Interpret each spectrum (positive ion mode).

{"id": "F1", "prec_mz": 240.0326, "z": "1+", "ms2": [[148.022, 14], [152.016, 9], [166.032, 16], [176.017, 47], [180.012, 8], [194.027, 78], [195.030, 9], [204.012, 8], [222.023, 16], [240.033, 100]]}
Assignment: Ion C10H10NO4S+, likely [M+H]+ of C10H9NO4S; structure open. Retention time: 186 s.
Peak formulas, by exact mass: 148.022 C8H6NS+ | 152.016 C7H6NOS+ | 166.032 C8H8NOS+ | 176.017 C9H6NOS+ | 180.012 C8H6NO2S+ | 194.027 C9H8NO2S+ | 204.012 C10H6NO2S+ | 240.033 C10H10NO4S+ precursor
Ranked candidates for C10H9NO4S [M+H]+: 3-(1,3-benzothiazol-2-yl)-2,3-dihydroxypropanoic acid, O=C(O)C(O)C(O)c1nc2ccccc2s1, p=0.07 | 2-hydroxy-2-(3-oxo-4H-1,4-benzothiazin-2-yl)acetic acid, O=C(O)C(O)C1Sc2ccccc2NC1=O, p=0.04 | other, p=0.89

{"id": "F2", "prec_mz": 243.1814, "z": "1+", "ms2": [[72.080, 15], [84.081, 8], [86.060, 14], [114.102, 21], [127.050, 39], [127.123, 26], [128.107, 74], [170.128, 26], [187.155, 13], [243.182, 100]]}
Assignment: Ion C11H23N4O2+, likely [M+H]+ of C11H22N4O2; structure open. Class: Carboxylic acids and derivatives. Retention time: 80 s.
Peak formulas, by exact mass: 72.080 C4H10N+ | 84.081 C5H10N+ | 86.060 C4H8NO+ | 114.102 C5H12N3+ | 127.050 C5H7N2O2+ | 127.123 C7H15N2+ | 128.107 C7H14NO+ | 170.128 C8H16N3O+ | 187.155 C8H19N4O+ | 243.182 C11H23N4O2+ precursor

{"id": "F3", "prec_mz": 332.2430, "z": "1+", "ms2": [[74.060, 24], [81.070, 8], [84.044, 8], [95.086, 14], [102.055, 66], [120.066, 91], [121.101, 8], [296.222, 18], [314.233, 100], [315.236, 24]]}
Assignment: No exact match. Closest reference: 3-hydroxytetradecanoyl homoserine, CCCCCCCCCCCC(O)CC(=O)NC(CCO)C(=O)O ([M+H]+ 346.2588), shifted by -14.0157 (-CH2). Likely C17H33NO5, observed as [M+H]+. Reads as one CH2 fewer (demethylated form or lower homolog). Treat the relationship as a lead only. Retention time: 431 s.
Peak formulas, by exact mass: 74.060 C3H8NO+ | 81.070 C6H9+ | 84.044 C4H6NO+ | 95.086 C7H11+ | 102.055 C4H8NO2+ | 120.066 C4H10NO3+ | 121.101 C9H13+ | 296.222 C17H30NO3+ | 314.233 C17H32NO4+

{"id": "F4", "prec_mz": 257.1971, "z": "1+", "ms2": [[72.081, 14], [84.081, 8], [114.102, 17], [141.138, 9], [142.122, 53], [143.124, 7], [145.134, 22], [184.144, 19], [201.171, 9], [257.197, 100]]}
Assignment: Ion C12H25N4O2+, likely [M+H]+ of C12H24N4O2; structure open. Retention time: 64 s.
Peak formulas, by exact mass: 72.081 C4H10N+ | 84.081 C5H10N+ | 114.102 C5H12N3+ | 141.138 C8H17N2+ | 142.122 C8H16NO+ | 145.134 C7H17N2O+ | 184.144 C9H18N3O+ | 201.171 C9H21N4O+ | 257.197 C12H25N4O2+ precursor

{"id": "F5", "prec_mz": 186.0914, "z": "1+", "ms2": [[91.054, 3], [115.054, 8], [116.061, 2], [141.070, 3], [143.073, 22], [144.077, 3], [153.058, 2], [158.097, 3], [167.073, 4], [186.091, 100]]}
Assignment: Ion C12H12NO+, likely [M+H]+ of C12H11NO; structure open. Retention time: 246 s.
Peak formulas, by exact mass: 91.054 C7H7+ | 115.054 C9H7+ | 116.061 C9H8+• | 141.070 C11H9+ | 143.073 C10H9N+• | 153.058 C11H7N+• | 158.097 C11H12N+ | 167.073 C12H9N+• | 186.091 C12H12NO+ precursor

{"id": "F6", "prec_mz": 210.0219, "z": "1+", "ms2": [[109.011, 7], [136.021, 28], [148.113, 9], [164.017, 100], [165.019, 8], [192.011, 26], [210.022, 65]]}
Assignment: Ion C9H8NO3S+, likely [M+H]+ of C9H7NO3S; structure open. Retention time: 90 s.
Peak formulas, by exact mass: 109.011 C6H5S+ | 136.021 C7H6NS+ | 164.017 C8H6NOS+ | 192.011 C9H6NO2S+ | 210.022 C9H8NO3S+ precursor
Ranked candidates for C9H7NO3S [M+H]+: 2-(2-oxo-1,3-benzothiazol-3-yl)acetic acid, O=C(O)Cn1c(=O)sc2ccccc21, p=0.17 | 2-(2-thiophen-2-yl-1,3-oxazol-4-yl)acetic acid, O=C(O)Cc1coc(-c2cccs2)n1, p=0.09 | other, p=0.74

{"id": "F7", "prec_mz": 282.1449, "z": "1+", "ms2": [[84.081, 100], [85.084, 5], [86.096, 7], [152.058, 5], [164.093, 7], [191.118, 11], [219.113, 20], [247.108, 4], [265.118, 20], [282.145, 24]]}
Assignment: Ion formula C13H20N3O4+; adduct and structure open. Class: Carboxylic acids and derivatives. Retention time: 65 s.
Peak formulas, by exact mass: 84.081 C5H10N+ | 86.096 C5H12N+ | 191.118 C11H15N2O+ | 219.113 C12H15N2O2+ | 247.108 C13H15N2O3+ | 265.118 C13H17N2O4+ | 282.145 C13H20N3O4+ precursor

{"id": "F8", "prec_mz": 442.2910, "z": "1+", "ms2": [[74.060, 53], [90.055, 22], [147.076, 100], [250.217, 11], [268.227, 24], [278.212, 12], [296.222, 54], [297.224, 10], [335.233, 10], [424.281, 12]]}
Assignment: Best ion formula, uncertain: C22H40N3O6+. Retention time: 429 s.
Peak formulas, by exact mass: 74.060 C3H8NO+ | 90.055 C3H8NO2+ | 147.076 C5H11N2O3+ | 250.217 C16H28NO+ | 268.227 C16H30NO2+ | 278.212 C17H28NO2+ | 296.222 C17H30NO3+ | 335.233 C19H31N2O3+ | 424.281 C22H38N3O5+

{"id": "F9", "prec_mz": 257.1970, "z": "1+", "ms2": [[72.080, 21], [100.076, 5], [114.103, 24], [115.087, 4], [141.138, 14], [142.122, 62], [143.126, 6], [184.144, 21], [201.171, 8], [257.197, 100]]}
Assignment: Ion C12H25N4O2+, likely [M+H]+ of C12H24N4O2; structure open. Retention time: 134 s.
Peak formulas, by exact mass: 72.080 C4H10N+ | 100.076 C5H10NO+ | 114.103 C5H12N3+ | 115.087 C5H11N2O+ | 141.138 C8H17N2+ | 142.122 C8H16NO+ | 184.144 C9H18N3O+ | 201.171 C9H21N4O+ | 257.197 C12H25N4O2+ precursor

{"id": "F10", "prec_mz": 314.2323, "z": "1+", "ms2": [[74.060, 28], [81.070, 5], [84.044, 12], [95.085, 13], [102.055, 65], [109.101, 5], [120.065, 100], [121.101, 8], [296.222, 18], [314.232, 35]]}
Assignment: Ion formula C17H32NO4+; adduct and structure open. Class: Carboxylic acids and derivatives. Retention time: 432 s.
Peak formulas, by exact mass: 74.060 C3H8NO+ | 81.070 C6H9+ | 84.044 C4H6NO+ | 95.085 C7H11+ | 102.055 C4H8NO2+ | 109.101 C8H13+ | 120.065 C4H10NO3+ | 121.101 C9H13+ | 296.222 C17H30NO3+ | 314.232 C17H32NO4+ precursor

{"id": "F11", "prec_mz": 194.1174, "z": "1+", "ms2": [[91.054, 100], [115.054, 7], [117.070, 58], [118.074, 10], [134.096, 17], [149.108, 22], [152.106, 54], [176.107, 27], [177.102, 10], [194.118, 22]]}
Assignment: Ion C11H16NO2+, likely [M+H]+ of C11H15NO2; structure open. Class: Benzene and substituted derivatives. Retention time: 221 s.
Peak formulas, by exact mass: 91.054 C7H7+ | 115.054 C9H7+ | 117.070 C9H9+ | 134.096 C9H12N+ | 152.106 C9H14NO+ | 176.107 C11H14NO+ | 194.118 C11H16NO2+ precursor
Ranked candidates for C11H15NO2 [M+H]+: N-(1-Hydroxy-3-phenylpropan-2-yl)acetamide, CC(=O)NC(CO)Cc1ccccc1, p=0.50 | other, p=0.50

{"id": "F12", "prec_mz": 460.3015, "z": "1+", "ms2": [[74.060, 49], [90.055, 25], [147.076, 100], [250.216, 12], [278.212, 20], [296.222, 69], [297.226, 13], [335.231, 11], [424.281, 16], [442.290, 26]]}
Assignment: Ion C22H42N3O7+, likely [M+H]+ of C22H41N3O7; structure open. Retention time: 429 s.
Peak formulas, by exact mass: 74.060 C3H8NO+ | 90.055 C3H8NO2+ | 147.076 C5H11N2O3+ | 250.216 C16H28NO+ | 296.222 C17H30NO3+ | 424.281 C22H38N3O5+ | 442.290 C22H40N3O6+
Ranked candidates for C22H41N3O7 [M+H]+: CCCCCCCCCCC(O)CC(=O)NC(C(=O)NCC(=O)NC(C)C(=O)O)C(C)O (in silico), p=0.21 | other, p=0.79

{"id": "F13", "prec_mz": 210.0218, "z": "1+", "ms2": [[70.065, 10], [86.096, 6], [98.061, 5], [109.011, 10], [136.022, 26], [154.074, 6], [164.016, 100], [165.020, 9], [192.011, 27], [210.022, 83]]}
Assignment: Ion C9H8NO3S+, likely [M+H]+ of C9H7NO3S; structure open. Retention time: 199 s.
Peak formulas, by exact mass: 109.011 C6H5S+ | 136.022 C7H6NS+ | 164.016 C8H6NOS+ | 192.011 C9H6NO2S+ | 210.022 C9H8NO3S+ precursor
Ranked candidates for C9H7NO3S [M+H]+: 2-(2-oxo-1,3-benzothiazol-3-yl)acetic acid, O=C(O)Cn1c(=O)sc2ccccc21, p=0.17 | 2-(2-thiophen-2-yl-1,3-oxazol-4-yl)acetic acid, O=C(O)Cc1coc(-c2cccs2)n1, p=0.09 | other, p=0.74

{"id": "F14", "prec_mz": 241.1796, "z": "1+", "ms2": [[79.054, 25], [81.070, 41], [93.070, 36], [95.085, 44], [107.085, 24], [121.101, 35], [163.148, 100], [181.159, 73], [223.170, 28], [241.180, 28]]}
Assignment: Level 3: related to FA 12:1;O, with +C2H2 (+26.0157 Da). So [M+H]+ of C14H24O3. Treat the relationship as a lead only. Retention time: 434 s.
Peak formulas, by exact mass: 79.054 C6H7+ | 81.070 C6H9+ | 93.070 C7H9+ | 95.085 C7H11+ | 107.085 C8H11+ | 121.101 C9H13+ | 163.148 C12H19+ | 181.159 C12H21O+ | 223.170 C14H23O2+ | 241.180 C14H25O3+ precursor

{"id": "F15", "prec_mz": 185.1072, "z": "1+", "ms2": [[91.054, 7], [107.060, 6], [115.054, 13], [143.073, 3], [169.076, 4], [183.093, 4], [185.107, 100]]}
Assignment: Ion C12H13N2+, likely [M+H]+ of C12H12N2; structure open. Retention time: 412 s.
Peak formulas, by exact mass: 91.054 C7H7+ | 107.060 C6H7N2+ | 115.054 C9H7+ | 143.073 C10H9N+• | 169.076 C11H9N2+ | 185.107 C12H13N2+ precursor
Ranked candidates for C12H12N2 [M+H]+: 2-benzyl-5-methylpyrazine, Cc1cnc(Cc2ccccc2)cn1, p=0.20 | 2-benzyl-3-methylpyrazine, Cc1nccnc1Cc1ccccc1, p=0.16 | 2-benzyl-6-methylpyrazine, Cc1cncc(Cc2ccccc2)n1, p=0.03 | other, p=0.61

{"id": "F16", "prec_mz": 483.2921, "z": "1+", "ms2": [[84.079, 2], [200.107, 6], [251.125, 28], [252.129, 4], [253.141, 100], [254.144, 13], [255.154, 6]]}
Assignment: Ion formula C24H44NaO8+; adduct and structure open. Retention time: 337 s.
Peak formulas, by exact mass: 251.125 C12H20NaO4+ | 253.141 C12H22NaO4+

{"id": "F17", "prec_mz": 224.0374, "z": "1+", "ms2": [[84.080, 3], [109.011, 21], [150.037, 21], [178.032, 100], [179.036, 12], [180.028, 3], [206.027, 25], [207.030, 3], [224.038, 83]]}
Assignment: Ion C10H10NO3S+, likely [M+H]+ of C10H9NO3S; structure open. Retention time: 265 s.
Peak formulas, by exact mass: 109.011 C6H5S+ | 150.037 C8H8NS+ | 178.032 C9H8NOS+ | 206.027 C10H8NO2S+ | 224.038 C10H10NO3S+ precursor
Ranked candidates for C10H9NO3S [M+H]+: 2-(2-oxo-1,3-benzothiazol-3-yl)propanoic acid, CC(C(=O)O)n1c(=O)sc2ccccc21, p=0.10 | 2-(3-oxo-1,2-benzothiazol-2-yl)propanoic acid, CC(C(=O)O)n1sc2ccccc2c1=O, p=0.04 | other, p=0.86

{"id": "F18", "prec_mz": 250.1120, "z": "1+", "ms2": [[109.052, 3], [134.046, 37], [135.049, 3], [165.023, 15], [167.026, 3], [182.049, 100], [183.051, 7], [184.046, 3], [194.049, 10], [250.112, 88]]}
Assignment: Ion C11H16N5S+, likely [M+H]+ of C11H15N5S; structure open. Class: Imidazopyrimidines. Retention time: 434 s.
Peak formulas, by exact mass: 134.046 C5H4N5+ | 165.023 C6H5N4S+ | 182.049 C6H8N5S+ | 194.049 C7H8N5S+ | 250.112 C11H16N5S+ precursor
Ranked candidates for C11H15N5S [M+H]+: N-(3-methylbut-2-enyl)-2-methylsulfanyl-7H-purin-6-amine, CSc1nc(NCC=C(C)C)c2[nH]cnc2n1, p=0.34 | other, p=0.66

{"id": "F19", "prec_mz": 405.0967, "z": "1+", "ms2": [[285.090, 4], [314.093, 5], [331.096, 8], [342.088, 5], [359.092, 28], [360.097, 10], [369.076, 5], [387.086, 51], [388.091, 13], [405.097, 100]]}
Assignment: Ion C23H17O7+, likely [M+H]+ of C23H16O7; structure open. Retention time: 389 s.
Peak formulas, by exact mass: 285.090 C20H13O2+ | 314.093 C21H14O3+• | 331.096 C21H15O4+ | 359.092 C22H15O5+ | 369.076 C23H13O5+ | 387.086 C23H15O6+ | 405.097 C23H17O7+ precursor
Ranked candidates for C23H16O7 [M+H]+: Cc1c(O)c(C)c(C(=O)O)c2c1Oc1cc(O)ccc1C21OC(=O)c2ccccc21, p=0.08 | Cc1c(O)ccc2c1Oc1c(ccc(O)c1C)C21OC(=O)c2c(C(=O)O)cccc21, p=0.04 | Cc1c(C)c2c(c(C(=O)O)c1O)Oc1cc(O)ccc1C21OC(=O)c2ccccc21, p=0.03 | other, p=0.85

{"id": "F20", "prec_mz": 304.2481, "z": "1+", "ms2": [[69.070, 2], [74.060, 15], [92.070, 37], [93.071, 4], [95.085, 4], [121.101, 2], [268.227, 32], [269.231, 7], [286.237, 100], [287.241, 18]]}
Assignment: Ion C16H34NO4+, likely [M+H]+ of C16H33NO4; structure open. Retention time: 402 s.
Peak formulas, by exact mass: 74.060 C3H8NO+ | 92.070 C3H10NO2+ | 95.085 C7H11+ | 268.227 C16H30NO2+ | 286.237 C16H32NO3+

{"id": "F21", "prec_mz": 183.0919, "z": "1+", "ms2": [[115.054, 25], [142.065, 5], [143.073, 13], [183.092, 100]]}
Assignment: Ion C12H11N2+, likely [M+H]+ of C12H10N2; structure open. Retention time: 252 s.
Peak formulas, by exact mass: 115.054 C9H7+ | 142.065 C10H8N+ | 143.073 C10H9N+• | 183.092 C12H11N2+ precursor
Ranked candidates for C12H10N2 [M+H]+: Harman, Cc1nccc2c1[nH]c1ccccc12, p=0.13 | 2-methyl-1H-benzo[f]benzimidazole, Cc1nc2cc3ccccc3cc2[nH]1, p=0.09 | 2-methyl-3H-benzo[e]benzimidazole, Cc1nc2c(ccc3ccccc32)[nH]1, p=0.03 | other, p=0.75

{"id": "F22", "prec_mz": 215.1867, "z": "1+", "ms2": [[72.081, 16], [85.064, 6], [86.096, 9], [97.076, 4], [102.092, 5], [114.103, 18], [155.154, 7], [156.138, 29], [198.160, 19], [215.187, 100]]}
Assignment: Ion C10H23N4O+, likely [M+H]+ of C10H22N4O; structure open. Retention time: 64 s.
Peak formulas, by exact mass: 72.081 C4H10N+ | 85.064 C5H9O+ | 86.096 C5H12N+ | 97.076 C5H9N2+ | 102.092 C5H12NO+ | 114.103 C5H12N3+ | 155.154 C9H19N2+ | 156.138 C9H18NO+ | 198.160 C10H20N3O+ | 215.187 C10H23N4O+ precursor
Ranked candidates for C10H22N4O [M+H]+: CC(C)CC(=O)NCCCCNC(=N)N (in silico), p=0.10 | N-[4-(diaminomethylideneamino)butyl]pentanamide, CCCCC(=O)NCCCCNC(=N)N (in silico), p=0.03 | other, p=0.87

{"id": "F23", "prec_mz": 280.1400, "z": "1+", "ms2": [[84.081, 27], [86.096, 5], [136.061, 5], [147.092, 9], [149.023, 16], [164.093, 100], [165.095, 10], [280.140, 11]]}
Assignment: Ion C12H18N5O3+, likely [M+H]+ of C12H17N5O3; structure open. Class: Purine nucleosides. Retention time: 78 s.
Peak formulas, by exact mass: 84.081 C5H10N+ | 86.096 C5H12N+ | 136.061 C5H6N5+ | 147.092 C9H11N2+ | 149.023 C8H5O3+ | 164.093 C7H10N5+ | 280.140 C12H18N5O3+ precursor
Ranked candidates for C12H17N5O3 [M+H]+: N6-Ethyl-deoxyadenosine, CCNc1ncnc2c1ncn2C1CC(O)C(CO)O1, p=0.20 | other, p=0.80

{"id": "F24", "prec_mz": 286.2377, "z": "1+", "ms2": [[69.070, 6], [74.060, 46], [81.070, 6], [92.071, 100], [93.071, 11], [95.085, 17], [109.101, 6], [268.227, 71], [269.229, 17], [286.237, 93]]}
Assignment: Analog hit: FA 13:1 amide of threonine | [M+H]+ | delta -27.9949 | -CO. Formula C16H31NO3, [M+H]+. The formula is firmer than the structure. Co-elutes with F20, which gives this ion as a fragment: possibly formed in the source. Retention time: 400 s.
Peak formulas, by exact mass: 69.070 C5H9+ | 74.060 C3H8NO+ | 81.070 C6H9+ | 92.071 C3H10NO2+ | 95.085 C7H11+ | 109.101 C8H13+ | 268.227 C16H30NO2+ | 286.237 C16H32NO3+ precursor

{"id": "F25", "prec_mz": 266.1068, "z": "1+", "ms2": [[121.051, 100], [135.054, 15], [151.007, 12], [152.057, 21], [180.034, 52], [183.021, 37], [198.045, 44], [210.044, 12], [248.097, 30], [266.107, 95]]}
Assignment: Ion C11H16N5OS+, likely [M+H]+ of C11H15N5OS; structure open. Class: Imidazopyrimidines. Retention time: 339 s.
Peak formulas, by exact mass: 121.051 C5H5N4+ | 135.054 C5H5N5+• | 151.007 C5H3N4S+ | 152.057 C5H6N5O+ | 180.034 C6H6N5S+ | 183.021 C5H5N5OS+• | 198.045 C6H8N5OS+ | 210.044 C7H8N5OS+ | 248.097 C11H14N5S+ | 266.107 C11H16N5OS+ precursor
Ranked candidates for C11H15N5OS [M+H]+: CC(C)=CCNc1nc(S(C)=O)nc2nc[nH]c12 (in silico), p=0.21 | other, p=0.79

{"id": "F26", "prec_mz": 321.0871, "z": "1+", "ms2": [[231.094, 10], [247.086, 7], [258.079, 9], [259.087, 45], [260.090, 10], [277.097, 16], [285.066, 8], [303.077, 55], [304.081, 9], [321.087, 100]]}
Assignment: Ion C18H13N2O4+, likely [M+H]+ of C18H12N2O4; structure open. Retention time: 343 s.
Peak formulas, by exact mass: 247.086 C16H11N2O+ | 258.079 C17H10N2O+• | 259.087 C17H11N2O+ | 277.097 C17H13N2O2+ | 303.077 C18H11N2O3+ | 321.087 C18H13N2O4+ precursor

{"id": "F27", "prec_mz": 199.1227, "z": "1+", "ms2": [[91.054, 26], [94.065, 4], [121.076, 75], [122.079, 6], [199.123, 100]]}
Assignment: Ion C13H15N2+, likely [M+H]+ of C13H14N2; structure open. Retention time: 137 s.
Peak formulas, by exact mass: 91.054 C7H7+ | 94.065 C6H8N+ | 121.076 C7H9N2+ | 199.123 C13H15N2+ precursor

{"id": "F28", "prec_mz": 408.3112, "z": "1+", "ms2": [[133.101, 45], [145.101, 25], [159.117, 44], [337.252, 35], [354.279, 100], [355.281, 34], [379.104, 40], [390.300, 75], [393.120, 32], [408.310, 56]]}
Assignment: Ion C24H42NO4+, likely [M+H]+ of C24H41NO4; structure open. Retention time: 352 s.
Peak formulas, by exact mass: 133.101 C10H13+ | 145.101 C11H13+ | 159.117 C12H15+ | 337.252 C24H33O+ | 354.279 C24H36NO+ | 390.300 C24H40NO3+ | 408.310 C24H42NO4+ precursor
Ranked candidates for C24H41NO4 [M+H]+: CC(CCC(N)=O)C1CCC2C3C(O)C(O)C4CC(O)CCC4(C)C3CCC12C (in silico), p=0.10 | CC(CCC(N)=O)C1CCC2C3C(O)CC4CC(O)CCC4(C)C3CC(O)C12C, p=0.07 | other, p=0.83

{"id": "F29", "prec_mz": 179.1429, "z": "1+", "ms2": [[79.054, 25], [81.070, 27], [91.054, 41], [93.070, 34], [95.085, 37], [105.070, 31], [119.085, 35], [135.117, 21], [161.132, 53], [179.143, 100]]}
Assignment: Ion formula C12H19O+; adduct and structure open. Retention time: 337 s.
Peak formulas, by exact mass: 79.054 C6H7+ | 81.070 C6H9+ | 91.054 C7H7+ | 93.070 C7H9+ | 95.085 C7H11+ | 105.070 C8H9+ | 119.085 C9H11+ | 135.117 C10H15+ | 161.132 C12H17+ | 179.143 C12H19O+ precursor

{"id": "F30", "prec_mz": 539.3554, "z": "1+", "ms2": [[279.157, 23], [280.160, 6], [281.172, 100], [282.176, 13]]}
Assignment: Ion formula C28H52NaO8+; adduct and structure open. Retention time: 437 s.
Peak formulas, by exact mass: 279.157 C14H24NaO4+ | 281.172 C14H26NaO4+

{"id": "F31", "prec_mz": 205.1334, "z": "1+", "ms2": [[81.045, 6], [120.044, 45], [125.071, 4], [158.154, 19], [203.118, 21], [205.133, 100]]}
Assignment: Ion C12H17N2O+, likely [M+H]+ of C12H16N2O; structure open. Retention time: 82 s.
Peak formulas, by exact mass: 81.045 C4H5N2+ | 120.044 C7H6NO+ | 125.071 C6H9N2O+ | 205.133 C12H17N2O+ precursor

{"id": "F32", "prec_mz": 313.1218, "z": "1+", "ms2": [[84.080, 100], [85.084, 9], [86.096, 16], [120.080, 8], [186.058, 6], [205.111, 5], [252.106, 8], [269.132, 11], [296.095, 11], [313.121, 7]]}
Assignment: Formula only (level 4): C14H20N2O4S, [M+H]+. Retention time: 245 s.
Peak formulas, by exact mass: 84.080 C5H10N+ | 86.096 C5H12N+ | 120.080 C8H10N+ | 186.058 C8H12NO2S+ | 252.106 C13H18NO2S+ | 269.132 C13H21N2O2S+ | 296.095 C14H18NO4S+ | 313.121 C14H21N2O4S+ precursor

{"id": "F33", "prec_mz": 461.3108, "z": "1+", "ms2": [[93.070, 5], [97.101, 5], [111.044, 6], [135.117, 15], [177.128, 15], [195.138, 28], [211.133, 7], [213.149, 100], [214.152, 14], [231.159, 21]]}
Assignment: Ion formula C24H45O8+; adduct and structure open. Retention time: 353 s.
Peak formulas, by exact mass: 93.070 C7H9+ | 97.101 C7H13+ | 111.044 C6H7O2+ | 135.117 C10H15+ | 177.128 C12H17O+ | 195.138 C12H19O2+ | 211.133 C12H19O3+ | 213.149 C12H21O3+ | 231.159 C12H23O4+

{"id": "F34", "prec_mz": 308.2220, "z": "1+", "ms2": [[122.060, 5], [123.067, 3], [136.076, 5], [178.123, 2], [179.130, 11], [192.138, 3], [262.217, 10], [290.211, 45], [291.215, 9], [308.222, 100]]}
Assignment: Ion C18H30NO3+, likely [M+H]+ of C18H29NO3; structure open. Class: Pyridines and derivatives. Retention time: 423 s.
Peak formulas, by exact mass: 122.060 C7H8NO+ | 136.076 C8H10NO+ | 178.123 C11H16NO+ | 179.130 C11H17NO+• | 192.138 C12H18NO+ | 262.217 C17H28NO+ | 290.211 C18H28NO2+ | 308.222 C18H30NO3+ precursor

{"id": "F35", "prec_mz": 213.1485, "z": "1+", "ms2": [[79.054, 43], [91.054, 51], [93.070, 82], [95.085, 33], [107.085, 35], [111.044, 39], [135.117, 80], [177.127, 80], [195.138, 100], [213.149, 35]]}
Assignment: Ion C12H21O3+, likely [M+H]+ of C12H20O3; structure open. Retention time: 332 s.
Peak formulas, by exact mass: 79.054 C6H7+ | 91.054 C7H7+ | 93.070 C7H9+ | 95.085 C7H11+ | 107.085 C8H11+ | 111.044 C6H7O2+ | 135.117 C10H15+ | 177.127 C12H17O+ | 195.138 C12H19O2+ | 213.149 C12H21O3+ precursor
Ranked candidates for C12H20O3 [M+H]+: Dihydrojasmonic Acid, CCCCCC1C(=O)CCC1CC(=O)O, p=0.06 | other, p=0.94

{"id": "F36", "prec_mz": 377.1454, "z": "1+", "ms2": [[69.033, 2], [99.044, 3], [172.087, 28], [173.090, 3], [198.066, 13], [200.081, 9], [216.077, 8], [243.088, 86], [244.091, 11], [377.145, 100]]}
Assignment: Riboflavin, C17H20N4O6, [M+H]+, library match (level 2). SMILES Cc1cc2nc3c(=O)[nH]c(=O)nc-3n(CC(O)C(O)C(O)CO)c2cc1C. (Pteridines and derivatives). Retention time: 245 s.
Peak formulas, by exact mass: 69.033 C4H5O+ | 99.044 C5H7O2+ | 172.087 C10H10N3+ | 198.066 C11H8N3O+ | 200.081 C11H10N3O+ | 216.077 C11H10N3O2+ | 243.088 C12H11N4O2+ | 377.145 C17H21N4O6+ precursor

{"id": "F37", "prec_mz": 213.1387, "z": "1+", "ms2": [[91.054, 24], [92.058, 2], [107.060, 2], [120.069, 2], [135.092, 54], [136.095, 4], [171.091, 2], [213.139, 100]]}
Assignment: Ion C14H17N2+, likely [M+H]+ of C14H16N2; structure open. Retention time: 255 s.
Peak formulas, by exact mass: 91.054 C7H7+ | 135.092 C8H11N2+ | 213.139 C14H17N2+ precursor

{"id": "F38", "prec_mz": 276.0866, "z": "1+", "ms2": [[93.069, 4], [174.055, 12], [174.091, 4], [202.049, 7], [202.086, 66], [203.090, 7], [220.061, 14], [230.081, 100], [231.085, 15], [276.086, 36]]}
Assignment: Ion C14H14NO5+, likely [M+H]+ of C14H13NO5; structure open. Retention time: 328 s.
Peak formulas, by exact mass: 174.055 C10H8NO2+ | 202.049 C11H8NO3+ | 202.086 C12H12NO2+ | 220.061 C11H10NO4+ | 230.081 C13H12NO3+ | 276.086 C14H14NO5+ precursor

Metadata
Species: Burkholderia cenocepacia
MS platform: impact II
Preparation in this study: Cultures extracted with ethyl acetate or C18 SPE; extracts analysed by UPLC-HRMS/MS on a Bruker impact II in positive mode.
Method: positive mode, impact II
Medium: synthetic CF sputum medium (SCFM2)
Strain: K56-2
Genotype: hmgA mutant (pyomelanin-producing)
Title: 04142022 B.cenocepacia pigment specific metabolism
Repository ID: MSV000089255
